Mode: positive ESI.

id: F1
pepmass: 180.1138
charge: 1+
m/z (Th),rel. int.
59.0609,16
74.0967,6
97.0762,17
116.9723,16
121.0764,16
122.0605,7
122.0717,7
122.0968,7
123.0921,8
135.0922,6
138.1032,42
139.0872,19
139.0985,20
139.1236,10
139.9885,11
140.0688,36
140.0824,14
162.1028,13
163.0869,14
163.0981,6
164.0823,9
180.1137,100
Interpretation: Composition C9H14N3O+; not identified further. (p = 0.99). RT 461 s.
Fragment ions: m/z 59.0609 C2H7N2+ | m/z 97.0762 C5H9N2+ loss of C4H5NO | m/z 121.0764 C7H9N2+ loss of C2H5NO | m/z 122.0605 C7H8NO+ loss of C2H6N2 | m/z 122.0717 C6H8N3+ loss of C3H6O | m/z 122.0968 C8H12N+ loss of CH2N2O | m/z 123.0921 C7H11N2+ loss of C2H3NO | m/z 135.0922 C8H11N2+ loss of CH3NO | m/z 138.1032 C7H12N3+ loss of C2H2O | m/z 139.0872 C7H11N2O+ loss of C2H3N | m/z 140.0824 C6H10N3O+ loss of C3H4 | m/z 162.1028 C9H12N3+ loss of H2O | m/z 163.0869 C9H11N2O+ loss of NH3 | m/z 164.0823 C8H10N3O+ loss of CH4 | m/z 180.1137 C9H14N3O+ (precursor)

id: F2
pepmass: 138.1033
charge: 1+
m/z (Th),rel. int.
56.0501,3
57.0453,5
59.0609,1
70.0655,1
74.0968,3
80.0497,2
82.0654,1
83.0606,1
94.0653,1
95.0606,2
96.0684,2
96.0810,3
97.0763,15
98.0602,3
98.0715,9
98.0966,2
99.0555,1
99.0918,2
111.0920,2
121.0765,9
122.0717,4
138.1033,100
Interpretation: Composition C7H12N3+; not identified further. (p = 0.92). RT 461 s.
Fragment ions: m/z 56.0501 C3H6N+ loss of C4H6N2 | m/z 57.0453 C2H5N2+ loss of C5H7N | m/z 59.0609 C2H7N2+ loss of C5H5N | m/z 70.0655 C4H8N+ loss of C3H4N2 | m/z 80.0497 C5H6N+ loss of C2H6N2 | m/z 82.0654 C5H8N+ loss of C2H4N2 | m/z 83.0606 C4H7N2+ loss of C3H5N | m/z 94.0653 C6H8N+ loss of CH4N2 | m/z 95.0606 C5H7N2+ loss of C2H5N | m/z 96.0810 C6H10N+ loss of CH2N2 | m/z 97.0763 C5H9N2+ loss of C2H3N | m/z 98.0715 C4H8N3+ loss of C3H4 | m/z 98.0966 C6H12N+ loss of CN2 | m/z 99.0918 C5H11N2+ loss of C2HN | m/z 111.0920 C6H11N2+ loss of HCN | m/z 121.0765 C7H9N2+ loss of NH3 | m/z 122.0717 C6H8N3+ loss of CH4 | m/z 138.1033 C7H12N3+ (precursor)

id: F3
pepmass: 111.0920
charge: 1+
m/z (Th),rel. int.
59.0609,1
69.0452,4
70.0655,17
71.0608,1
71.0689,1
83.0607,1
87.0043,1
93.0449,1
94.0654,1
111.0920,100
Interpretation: Composition C6H11N2+; not identified further. (p = 1.00). RT 462 s.
Fragment ions: m/z 59.0609 C2H7N2+ loss of C4H4 | m/z 69.0452 C3H5N2+ loss of C3H6 | m/z 70.0655 C4H8N+ loss of C2H3N | m/z 71.0608 C3H7N2+ loss of C3H4 | m/z 83.0607 C4H7N2+ loss of C2H4 | m/z 111.0920 C6H11N2+ (precursor)

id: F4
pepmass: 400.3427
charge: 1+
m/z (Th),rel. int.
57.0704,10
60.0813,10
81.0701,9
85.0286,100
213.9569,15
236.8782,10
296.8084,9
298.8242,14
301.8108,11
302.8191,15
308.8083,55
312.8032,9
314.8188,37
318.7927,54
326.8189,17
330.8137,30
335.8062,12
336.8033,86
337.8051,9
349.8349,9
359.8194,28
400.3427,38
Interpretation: Fragments are those of a acylcarnitine. Mass fits CAR 16:0, C23H45NO4, as [M+H]+. Branching and the place of the chain on the backbone are not determined. RT 464 s.
Fragment ions: m/z 57.0704 C4H9+ | m/z 60.0813 C3H10N+ | m/z 81.0701 C6H9+ | m/z 85.0286 C4H5O2+ | m/z 400.3427 C23H46NO4+ (precursor)

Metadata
Species: Mus musculus
Mass spectrometer: Q-Exactive
Genotype: Apoe knockout
Material: feces
Data set: ApoEKO IHC mousegut
Repository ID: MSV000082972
